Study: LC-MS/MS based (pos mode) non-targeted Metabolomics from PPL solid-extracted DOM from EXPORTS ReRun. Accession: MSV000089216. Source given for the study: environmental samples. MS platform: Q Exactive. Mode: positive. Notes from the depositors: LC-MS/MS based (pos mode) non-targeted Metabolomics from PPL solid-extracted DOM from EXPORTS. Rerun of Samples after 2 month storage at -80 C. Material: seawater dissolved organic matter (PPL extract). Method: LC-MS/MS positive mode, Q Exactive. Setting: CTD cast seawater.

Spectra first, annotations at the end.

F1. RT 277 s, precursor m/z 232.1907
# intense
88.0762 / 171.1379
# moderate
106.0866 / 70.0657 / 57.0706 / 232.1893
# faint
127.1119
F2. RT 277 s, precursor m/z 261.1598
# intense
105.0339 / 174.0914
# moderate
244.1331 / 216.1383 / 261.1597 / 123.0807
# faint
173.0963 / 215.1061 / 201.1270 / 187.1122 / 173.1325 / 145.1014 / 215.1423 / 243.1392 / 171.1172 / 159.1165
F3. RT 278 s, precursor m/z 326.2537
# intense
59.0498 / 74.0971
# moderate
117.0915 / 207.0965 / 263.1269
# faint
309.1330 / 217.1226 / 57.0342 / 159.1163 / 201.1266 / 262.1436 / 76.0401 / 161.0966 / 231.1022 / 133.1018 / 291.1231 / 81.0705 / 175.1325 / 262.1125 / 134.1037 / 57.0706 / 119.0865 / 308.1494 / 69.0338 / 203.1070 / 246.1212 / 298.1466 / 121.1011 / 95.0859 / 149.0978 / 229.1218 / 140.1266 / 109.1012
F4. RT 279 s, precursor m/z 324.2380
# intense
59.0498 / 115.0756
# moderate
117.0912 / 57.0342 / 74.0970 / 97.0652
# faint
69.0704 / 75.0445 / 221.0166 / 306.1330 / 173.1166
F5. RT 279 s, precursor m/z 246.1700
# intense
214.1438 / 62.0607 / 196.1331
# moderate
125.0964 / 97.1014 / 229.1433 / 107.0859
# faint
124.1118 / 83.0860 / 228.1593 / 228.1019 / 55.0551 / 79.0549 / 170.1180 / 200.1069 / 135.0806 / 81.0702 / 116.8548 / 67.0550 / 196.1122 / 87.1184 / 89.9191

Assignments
F1 (232.1907): C12H26NO3+; most likely C12H25NO3 as [M+H]+. No structure assigned. Likely class: Fatty Acyls.
Structure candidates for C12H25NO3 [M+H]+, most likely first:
- N,N-bis(2-hydroxyethyl)octanamide, CCCCCCCC(=O)N(CCO)CCO 24%
- 2-(2-hydroxyethylamino)ethyl octanoate, CCCCCCCC(=O)OCCNCCO 20%
- none of these 56%
Fragment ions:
- 57.0706 = C4H9+
- 70.0657 = C4H8N+
- 88.0762 = C4H10NO+
- 106.0866 = C4H12NO2+
- 171.1379 = C10H19O2+ loss of C2H7NO
- 232.1893 = C12H26NO3+ (precursor)
F2 (261.1598): C15H21N2O2+; most likely C15H20N2O2 as [M+H]+. No structure assigned.
Fragment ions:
- 105.0339 = C7H5O+
- 123.0807 = C8H11O+
- 173.0963 = C12H13O+ loss of C3H8N2O
- 174.0914 = C11H12NO+ loss of C4H9NO
- 216.1383 = C14H18NO+ loss of CH3NO
- 244.1331 = C15H18NO2+ loss of NH3
- 261.1597 = C15H21N2O2+ (precursor)
F3 (326.2537): Composition C15H36NO6+; not identified further. Likely class: Organooxygen compounds.
Fragment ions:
- 57.0342 = C3H5O+
- 59.0498 = C3H7O+
- 81.0705 = C6H9+
- 117.0915 = C6H13O2+
- 133.1018 = C10H13+
- 159.1163 = C12H15+
- 161.0966 = C11H13O+
- 175.1325 = C9H19O3+
F4 (324.2380): C15H34NO6+; most likely C15H30O6 as [M+NH4]+. No structure assigned.
Fragment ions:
- 57.0342 = C3H5O+
- 59.0498 = C3H7O+
- 69.0704 = C5H9+
- 97.0652 = C6H9O+
- 115.0756 = C6H11O2+
- 117.0912 = C6H13O2+
F5 (246.1700): Composition C12H24NO4+; not identified further. Confidence 1.00.
Fragment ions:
- 55.0551 = C4H7+
- 62.0607 = C2H8NO+
- 79.0549 = C6H7+
- 83.0860 = C6H11+
- 97.1014 = C7H13+
- 107.0859 = C8H11+
- 124.1118 = C8H14N+
- 125.0964 = C8H13O+
- 170.1180 = C9H16NO2+ loss of C3H8O2
- 196.1331 = C11H18NO2+ loss of CH6O2
- 214.1438 = C11H20NO3+ loss of CH4O
- 228.1593 = C12H22NO3+ loss of H2O
- 229.1433 = C12H21O4+ loss of NH3
